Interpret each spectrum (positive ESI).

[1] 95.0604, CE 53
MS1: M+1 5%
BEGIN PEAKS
(54.0343 100) [C3H4N+ loss of C2H3N]
(55.0421 2)
END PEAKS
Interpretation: The ion is C5H7N2+. tR 2.7 min.

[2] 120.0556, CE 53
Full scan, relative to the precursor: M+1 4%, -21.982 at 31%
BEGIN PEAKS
(52.0185 100) [C3H2N+ loss of C3H4N2]
(56.9627 19)
(60.0844 20)
(79.0291 57) [C4H3N2+ loss of C2H3N]
END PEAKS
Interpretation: The ion is C6H6N3+. tR 2.1 min.

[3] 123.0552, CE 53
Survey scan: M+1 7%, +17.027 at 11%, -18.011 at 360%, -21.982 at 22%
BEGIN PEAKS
(77.0744 5)
(78.0340 17) [C5H4N+ loss of CH3NO]
(92.0019 9)
(95.0604 33) [C5H7N2+ loss of CO]
(123.0555 100) [precursor]
END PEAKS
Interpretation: The ion is C6H7N2O+. tR 2.8 min.

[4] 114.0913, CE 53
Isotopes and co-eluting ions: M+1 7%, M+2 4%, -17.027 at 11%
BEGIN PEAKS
(55.0546 21) [C4H7+ loss of C2H5NO]
(60.0449 23) [C2H6NO+ loss of C4H6]
(66.9087 15)
(72.0809 40) [C4H10N+ loss of C2H2O]
(91.9527 19)
(92.0056 19)
(114.0914 100) [precursor]
END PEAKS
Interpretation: The ion is C6H12NO+. tR 2.8 min.
Structure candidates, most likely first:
- 5-ethyl-2-methylidene-1,3-oxazolidine, C=C1NCC(CC)O1 as [M+H]+ (8%)
- N-acetylpyrrolidine, CC(=O)N1CCCC1 as [M+H]+ (6%)
- N-(4-hydroxybutyl)acetamide, CC(=O)NCCCCO as [M+H-H2O]+ (4%)
- none of these (82%)

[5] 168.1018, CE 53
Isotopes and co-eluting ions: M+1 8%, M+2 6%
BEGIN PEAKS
(65.0387 10) [C5H5+ loss of C4H9NO2]
(67.0545 9) [C5H7+ loss of C4H7NO2]
(79.0545 15) [C6H7+ loss of C3H7NO2]
(91.0545 11) [C7H7+ loss of C2H7NO2]
(103.0879 7)
(108.0810 10) [C7H10N+ loss of C2H4O2]
(136.0759 100) [C8H10NO+ loss of CH4O]
(168.1021 20) [precursor]
END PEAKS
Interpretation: C9H14NO2+; most likely C9H13NO2 as [M+H]+. No structure assigned. tR 2.0 min.

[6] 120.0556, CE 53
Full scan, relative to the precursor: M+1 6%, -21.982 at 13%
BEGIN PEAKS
(52.0187 100) [C3H2N+ loss of C3H4N2]
(79.0218 20)
(79.0294 63) [C4H3N2+ loss of C2H3N]
(92.0002 25)
(92.0053 21)
END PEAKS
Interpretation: The ion is C6H6N3+. tR 1.7 min.

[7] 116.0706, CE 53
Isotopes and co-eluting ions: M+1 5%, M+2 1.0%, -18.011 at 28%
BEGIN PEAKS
(59.9294 2)
(70.0290 3)
(71.0129 100) [C3H3O2+ loss of C2H7N]
(72.9148 3)
(88.0394 98) [C3H6NO2+ loss of C2H4]
(91.9996 3)
(116.0708 9) [precursor]
END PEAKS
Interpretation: C5H10NO2+; most likely C5H9NO2 as [M+H]+. No structure assigned. tR 2.0 min.

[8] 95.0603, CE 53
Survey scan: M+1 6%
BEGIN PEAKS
(54.0343 100) [C3H4N+ loss of C2H3N]
(55.0422 3)
END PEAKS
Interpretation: The ion is C5H7N2+. tR 1.9 min.

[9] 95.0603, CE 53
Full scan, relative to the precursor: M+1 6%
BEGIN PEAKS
(54.0343 100) [C3H4N+ loss of C2H3N]
(55.0420 3)
END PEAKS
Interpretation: The ion is C5H7N2+. tR 2.3 min.

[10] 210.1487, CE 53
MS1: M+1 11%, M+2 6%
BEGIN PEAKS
(55.0545 5) [C4H7+ loss of C8H13NO2]
(58.0655 7) [C3H8N+ loss of C9H12O2]
(65.0387 3)
(67.0543 7) [C5H7+ loss of C7H13NO2]
(79.0542 4)
(82.0652 4)
(83.0856 3)
(91.0544 6) [C7H7+ loss of C5H13NO2]
(94.0652 5) [C6H8N+ loss of C6H12O2]
(95.0735 3)
(96.0442 3)
(105.0696 4)
(107.0855 9) [C8H11+ loss of C4H9NO2]
(108.0807 7) [C7H10N+ loss of C5H10O2]
(109.0886 14)
(124.1122 66) [C8H14N+ loss of C4H6O2]
(137.0835 3)
(152.1072 100) [C9H14NO+ loss of C3H6O]
(195.0645 3)
(210.1486 51) [precursor]
END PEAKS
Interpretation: C12H20NO2+; most likely C12H19NO2 as [M+H]+. No structure assigned. tR 3.0 min.

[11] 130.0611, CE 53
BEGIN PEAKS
(57.0702 12)
(70.0289 3)
(71.0129 83) [C3H3O2+ loss of CH5N3]
(74.0967 10)
(85.0397 18) [C3H5N2O+ loss of CH3NO]
(88.0394 100) [C3H6NO2+ loss of CH2N2]
END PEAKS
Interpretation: C4H8N3O2+; most likely C4H7N3O2 as [M+H]+. No structure assigned. tR 2.8 min.

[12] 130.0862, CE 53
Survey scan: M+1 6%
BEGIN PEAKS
(57.0703 11) [C4H9+ loss of C2H3NO2]
(70.0289 5) [C3H4NO+ loss of C3H8O]
(71.0129 84) [C3H3O2+ loss of C3H9N]
(74.0965 8) [C4H12N+ loss of C2O2]
(85.0396 5)
(88.0394 100) [C3H6NO2+ loss of C3H6]
END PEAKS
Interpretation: The ion is C6H12NO2+. tR 2.3 min.

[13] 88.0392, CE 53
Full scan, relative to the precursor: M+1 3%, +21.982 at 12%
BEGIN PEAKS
(53.9565 2)
(58.0193 2)
(70.0290 3)
(70.0654 12)
(71.0129 100) [C3H3O2+ loss of NH3]
(88.0394 25) [precursor]
END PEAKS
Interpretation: The ion is C3H6NO2+. tR 2.0 min.

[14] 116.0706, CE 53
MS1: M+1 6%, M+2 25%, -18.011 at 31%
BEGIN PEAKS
(71.0129 100) [C3H3O2+ loss of C2H7N]
(77.8796 3)
(88.0394 90) [C3H6NO2+ loss of C2H4]
(92.0028 4)
(116.0706 14) [precursor]
END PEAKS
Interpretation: C5H10NO2+; most likely C5H9NO2 as [M+H]+. No structure assigned. tR 2.7 min.
Structure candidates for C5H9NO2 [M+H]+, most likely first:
- 3-ethoxyprop-2-enamide, CCOC=CC(N)=O (10%)
- none of these (90%)

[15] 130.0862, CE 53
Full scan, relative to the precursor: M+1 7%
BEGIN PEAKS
(57.0703 10) [C4H9+ loss of C2H3NO2]
(70.0291 4)
(71.0129 84) [C3H3O2+ loss of C3H9N]
(74.0964 9) [C4H12N+ loss of C2O2]
(85.0398 12)
(88.0394 100) [C3H6NO2+ loss of C3H6]
END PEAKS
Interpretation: The ion is C6H12NO2+. tR 1.9 min.

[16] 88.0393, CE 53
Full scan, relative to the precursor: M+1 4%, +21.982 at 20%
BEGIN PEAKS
(56.0498 3)
(69.9114 3)
(70.0288 5) [C3H4NO+ loss of H2O]
(70.0653 16)
(71.0129 100) [C3H3O2+ loss of NH3]
(88.0395 28) [precursor]
END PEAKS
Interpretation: The ion is C3H6NO2+. tR 2.7 min.

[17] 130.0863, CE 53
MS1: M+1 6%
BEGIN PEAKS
(57.0702 8) [C4H9+ loss of C2H3NO2]
(70.0288 3)
(71.0129 77) [C3H3O2+ loss of C3H9N]
(74.0964 8) [C4H12N+ loss of C2O2]
(85.0398 10)
(88.0394 100) [C3H6NO2+ loss of C3H6]
END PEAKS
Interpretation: The ion is C6H12NO2+. tR 2.7 min.

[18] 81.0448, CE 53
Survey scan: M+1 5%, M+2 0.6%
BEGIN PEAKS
(53.9979 55)
(54.0343 100) [C3H4N+ loss of HCN]
(67.0293 4) [C3H3N2+ loss of CH2]
(75.8805 2)
(81.0448 71) [precursor]
END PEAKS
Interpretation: C4H5N2+; most likely C4H4N2 as [M+H]+. No structure assigned. tR 2.7 min.
Structure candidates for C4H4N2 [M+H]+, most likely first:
- Pyrimidine, c1cncnc1 (30%)
- Pyrazine, c1cnccn1 (17%)
- Succinonitrile, N#CCCC#N (9%)
- Pyridazine, c1ccnnc1 (8%)
- cyclobut-3-ene-1,2-diimine, N=c1ccc1=N (6%)
- none of these (30%)

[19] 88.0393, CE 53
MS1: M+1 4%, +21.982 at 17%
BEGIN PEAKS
(70.0289 5) [C3H4NO+ loss of H2O]
(70.0652 14)
(71.0129 100) [C3H3O2+ loss of NH3]
(78.0990 3)
(88.0393 26) [precursor]
END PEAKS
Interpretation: The ion is C3H6NO2+. tR 2.3 min.

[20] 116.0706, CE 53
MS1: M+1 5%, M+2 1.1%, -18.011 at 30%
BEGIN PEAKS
(58.0654 3)
(70.0290 5) [C3H4NO+ loss of C2H6O]
(71.0129 100) [C3H3O2+ loss of C2H7N]
(75.9890 3)
(80.0644 3)
(83.0109 4)
(88.0394 83) [C3H6NO2+ loss of C2H4]
(90.8822 3)
(116.0709 9) [precursor]
END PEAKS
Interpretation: C5H10NO2+; most likely C5H9NO2 as [M+H]+. No structure assigned. tR 2.3 min.

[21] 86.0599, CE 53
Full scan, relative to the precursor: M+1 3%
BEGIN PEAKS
(58.0654 27) [C3H8N+ loss of CO]
(60.9691 4)
(63.9483 4)
(80.9428 4)
(86.0601 100) [precursor]
END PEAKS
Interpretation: The ion is C4H8NO+. tR 2.0 min.
Structure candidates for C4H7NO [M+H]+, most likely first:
- 1,3-dimethylaziridin-2-one, CC1C(=O)N1C (9%)
- 3-ethylaziridin-2-one, CCC1NC1=O (4%)
- none of these (87%)

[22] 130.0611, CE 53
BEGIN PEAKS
(57.0703 11)
(70.0289 3)
(71.0129 83) [C3H3O2+ loss of CH5N3]
(74.0965 9)
(85.0397 13) [C3H5N2O+ loss of CH3NO]
(88.0394 100) [C3H6NO2+ loss of CH2N2]
END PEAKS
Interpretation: C4H8N3O2+; most likely C4H7N3O2 as [M+H]+. No structure assigned. tR 1.9 min.

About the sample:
MS platform: Thermo Q Exactive Orbitrap
Run details: run type: blank
Title: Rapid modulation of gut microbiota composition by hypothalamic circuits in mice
